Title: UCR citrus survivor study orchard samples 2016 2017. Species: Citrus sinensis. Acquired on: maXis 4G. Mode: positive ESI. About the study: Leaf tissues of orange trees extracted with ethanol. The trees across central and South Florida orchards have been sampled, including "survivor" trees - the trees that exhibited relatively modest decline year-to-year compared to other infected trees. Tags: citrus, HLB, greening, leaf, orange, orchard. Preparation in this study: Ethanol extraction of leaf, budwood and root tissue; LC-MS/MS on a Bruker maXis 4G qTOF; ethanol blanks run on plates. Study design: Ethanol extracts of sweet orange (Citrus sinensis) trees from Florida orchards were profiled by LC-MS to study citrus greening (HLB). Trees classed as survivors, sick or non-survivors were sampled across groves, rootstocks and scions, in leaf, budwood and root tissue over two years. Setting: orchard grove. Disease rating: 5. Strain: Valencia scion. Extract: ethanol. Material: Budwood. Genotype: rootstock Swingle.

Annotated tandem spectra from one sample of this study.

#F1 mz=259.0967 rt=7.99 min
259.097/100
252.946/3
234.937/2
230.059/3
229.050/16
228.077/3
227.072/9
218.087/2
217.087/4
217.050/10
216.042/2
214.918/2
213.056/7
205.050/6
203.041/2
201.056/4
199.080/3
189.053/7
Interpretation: Ion formula C15H15O4+; adduct and structure open.
Peaks: 259.097: precursor | 229.050: C13H9O4+ (loss of C2H6) | 227.072: C14H11O3+ (loss of CH4O) | 217.087: C13H13O3+ (loss of C2H2O) | 217.050: C12H9O4+ (loss of C3H6) | 213.056: C13H9O3+ (loss of C2H6O) | 205.050: C11H9O4+ (loss of C4H6) | 201.056: C12H9O3+ (loss of C3H6O)

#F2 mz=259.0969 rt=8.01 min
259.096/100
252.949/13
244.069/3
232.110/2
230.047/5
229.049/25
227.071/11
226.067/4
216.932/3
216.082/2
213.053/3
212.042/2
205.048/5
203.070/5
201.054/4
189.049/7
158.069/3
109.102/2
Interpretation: Ion formula C15H15O4+; adduct and structure open.
Chance of each structure for C15H14O4 [M+H]+: Xanthoxyletin, COc1c2c(cc3oc(=O)ccc13)OC(C)(C)C=C2: 0.21 | 5-Methoxyseselin, COc1cc2c(c3oc(=O)ccc13)C=CC(C)(C)O2: 0.07 | 4-methoxy-8,8-dimethylpyrano[2,3-f]chromen-2-one, COc1cc(=O)oc2c3c(ccc12)OC(C)(C)C=C3: 0.06 | Alloxanthoxyletin, COc1cc2oc(=O)ccc2c2c1C=CC(C)(C)O2: 0.05 | other: 0.61
Peaks: 259.096: precursor | 229.049: C13H9O4+ (loss of C2H6) | 227.071: C14H11O3+ (loss of CH4O) | 203.070: C12H11O3+ (loss of C3H4O) | 201.054: C12H9O3+ (loss of C3H6O)

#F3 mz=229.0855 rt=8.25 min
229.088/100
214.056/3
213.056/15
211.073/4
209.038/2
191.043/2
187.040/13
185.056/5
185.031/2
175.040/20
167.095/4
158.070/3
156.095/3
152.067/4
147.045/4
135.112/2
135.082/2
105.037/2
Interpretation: Ion formula C14H13O3+; adduct and structure open.
Peaks: 229.088: precursor | 213.056: C13H9O3+ (loss of CH4) | 187.040: C11H7O3+ (loss of C3H6) | 175.040: C10H7O3+ (loss of C4H6) | 147.045: C9H7O2+ (loss of C5H6O)

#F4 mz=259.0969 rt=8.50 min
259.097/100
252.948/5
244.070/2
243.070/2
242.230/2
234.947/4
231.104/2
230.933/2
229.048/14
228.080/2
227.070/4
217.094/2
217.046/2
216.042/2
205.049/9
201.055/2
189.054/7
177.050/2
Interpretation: Ion formula C15H15O4+; adduct and structure open.
Chance of each structure for C15H14O4 [M+H]+: 5-Methoxyseselin, COc1cc2c(c3oc(=O)ccc13)C=CC(C)(C)O2: 0.10 | 4-methoxy-8,8-dimethylpyrano[2,3-f]chromen-2-one, COc1cc(=O)oc2c3c(ccc12)OC(C)(C)C=C3: 0.08 | Alloxanthoxyletin, COc1cc2oc(=O)ccc2c2c1C=CC(C)(C)O2: 0.03 | other: 0.79
Peaks: 259.097: precursor | 231.104: C14H15O3+ (loss of CO) | 229.048: C13H9O4+ (loss of C2H6) | 227.070: C14H11O3+ (loss of CH4O) | 205.049: C11H9O4+ (loss of C4H6) | 201.055: C12H9O3+ (loss of C3H6O) | 189.054: C11H9O3+ (loss of C4H6O)

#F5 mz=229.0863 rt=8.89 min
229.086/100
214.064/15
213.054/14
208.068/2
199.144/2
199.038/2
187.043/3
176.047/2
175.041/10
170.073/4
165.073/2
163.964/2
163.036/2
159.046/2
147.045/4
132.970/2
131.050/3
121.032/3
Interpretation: Ion formula C14H13O3+; adduct and structure open.
Chance of each structure: Marmesin, CC(C)(O)C1Cc2cc3ccc(=O)oc3cc2O1 as [M+H-H2O]+: 0.30 | Seselin, CC1(C)C=Cc2c(ccc3ccc(=O)oc23)O1 as [M+H]+: 0.08 | 2,2-dimethylpyrano[3,2-h]chromen-9-one, CC1(C)C=Cc2ccc3ccc(=O)oc3c2O1 as [M+H]+: 0.05 | other: 0.57
Peaks: 229.086: precursor | 213.054: C13H9O3+ (loss of CH4) | 199.038: C12H7O3+ (loss of C2H6) | 175.041: C10H7O3+ (loss of C4H6) | 147.045: C9H7O2+ (loss of C5H6O) | 131.050: C9H7O+ (loss of C5H6O2)

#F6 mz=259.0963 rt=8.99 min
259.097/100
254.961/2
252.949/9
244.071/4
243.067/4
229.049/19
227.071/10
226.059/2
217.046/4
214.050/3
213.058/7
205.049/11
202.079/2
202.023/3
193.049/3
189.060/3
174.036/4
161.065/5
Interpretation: Ion formula C15H15O4+; adduct and structure open.
Chance of each structure for C15H14O4 [M+H]+: Xanthoxyletin, COc1c2c(cc3oc(=O)ccc13)OC(C)(C)C=C2: 0.18 | Alloxanthoxyletin, COc1cc2oc(=O)ccc2c2c1C=CC(C)(C)O2: 0.08 | Luvangetin, COc1c2c(cc3ccc(=O)oc13)C=CC(C)(C)O2: 0.06 | other: 0.68
Peaks: 259.097: precursor | 243.067: C14H11O4+ (loss of CH4) | 229.049: C13H9O4+ (loss of C2H6) | 227.071: C14H11O3+ (loss of CH4O) | 205.049: C11H9O4+ (loss of C4H6) | 193.049: C10H9O4+ (loss of C5H6)

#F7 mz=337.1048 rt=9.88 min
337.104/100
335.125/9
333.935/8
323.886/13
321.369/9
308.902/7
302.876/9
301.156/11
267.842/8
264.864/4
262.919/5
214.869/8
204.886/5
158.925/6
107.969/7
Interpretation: Unknown.

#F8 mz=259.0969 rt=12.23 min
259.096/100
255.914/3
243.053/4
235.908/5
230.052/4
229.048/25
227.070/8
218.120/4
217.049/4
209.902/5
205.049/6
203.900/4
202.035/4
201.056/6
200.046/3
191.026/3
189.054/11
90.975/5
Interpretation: Ion formula C15H15O4+; adduct and structure open.
Chance of each structure for C15H14O4 [M+H]+: 4-methoxy-8,8-dimethylpyrano[2,3-f]chromen-2-one, COc1cc(=O)oc2c3c(ccc12)OC(C)(C)C=C3: 0.14 | Xanthoxyletin, COc1c2c(cc3oc(=O)ccc13)OC(C)(C)C=C2: 0.08 | 5-Methoxyseselin, COc1cc2c(c3oc(=O)ccc13)C=CC(C)(C)O2: 0.06 | 3-methoxy-8,8-dimethylpyrano[2,3-f]chromen-2-one, COc1cc2ccc3c(c2oc1=O)C=CC(C)(C)O3: 0.04 | other: 0.68
Peaks: 259.096: precursor | 229.048: C13H9O4+ (loss of C2H6) | 227.070: C14H11O3+ (loss of CH4O) | 217.049: C12H9O4+ (loss of C3H6) | 205.049: C11H9O4+ (loss of C4H6) | 201.056: C12H9O3+ (loss of C3H6O) | 189.054: C11H9O3+ (loss of C4H6O)

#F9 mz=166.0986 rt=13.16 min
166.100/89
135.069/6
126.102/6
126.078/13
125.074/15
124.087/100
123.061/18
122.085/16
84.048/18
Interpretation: Likely formula C8H11N3O ([M+H]+, ion C8H12N3O+).
Chance of each structure for C8H11N3O [M+H]+: CC(=O)Nc1cnc(C)nc1C (in silico): 0.07 | N-(2,5-dimethylpyrimidin-4-yl)acetamide, CC(=O)Nc1nc(C)ncc1C (in silico): 0.07 | N-(4,6-dimethylpyrimidin-2-yl)acetamide, CC(=O)Nc1nc(C)cc(C)n1: 0.06 | 1-(4,6-dimethyl-1,3,5-triazin-2-yl)propan-2-one, CC(=O)Cc1nc(C)nc(C)n1: 0.06 | N-(2,6-dimethylpyrimidin-4-yl)acetamide, CC(=O)Nc1cc(C)nc(C)n1 (in silico): 0.03 | other: 0.71
Peaks: 124.087: C6H10N3+ (loss of C2H2O)

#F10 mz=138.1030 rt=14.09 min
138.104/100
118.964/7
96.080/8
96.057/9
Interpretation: Likely formula C7H11N3 ([M+H]+, ion C7H12N3+).
Chance of each structure for C7H11N3 [M+H]+: Isaxonine, CC(C)Nc1ncccn1: 0.48 | 5-methyl-4,5,6,7-tetrahydro-2H-benzotriazole, CC1CCc2n[nH]nc2C1: 0.06 | 5,6,7,8-tetrahydroimidazo[1,5-a]pyridin-3-amine, Nc1ncc2n1CCCC2: 0.05 | other: 0.41
Peaks: 138.104: precursor | 96.080: C6H10N+ (loss of CH2N2) | 96.057: C4H6N3+ (loss of C3H6)

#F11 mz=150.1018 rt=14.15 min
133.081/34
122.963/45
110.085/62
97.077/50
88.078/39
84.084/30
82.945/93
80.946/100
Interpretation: Unassigned.

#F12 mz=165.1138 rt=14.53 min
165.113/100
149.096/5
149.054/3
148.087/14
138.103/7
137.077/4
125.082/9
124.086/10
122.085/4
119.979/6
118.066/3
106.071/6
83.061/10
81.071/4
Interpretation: Ion formula probably C8H13N4+.
Peaks: 165.113: precursor | 148.087: C8H10N3+ (loss of NH3) | 138.103: C7H12N3+ (loss of HCN) | 125.082: C5H9N4+ (loss of C3H4) | 124.086: C6H10N3+ (loss of C2H3N) | 83.061: C4H7N2+ (loss of C4H6N2) | 81.071: C6H9+ (loss of C2H4N4)
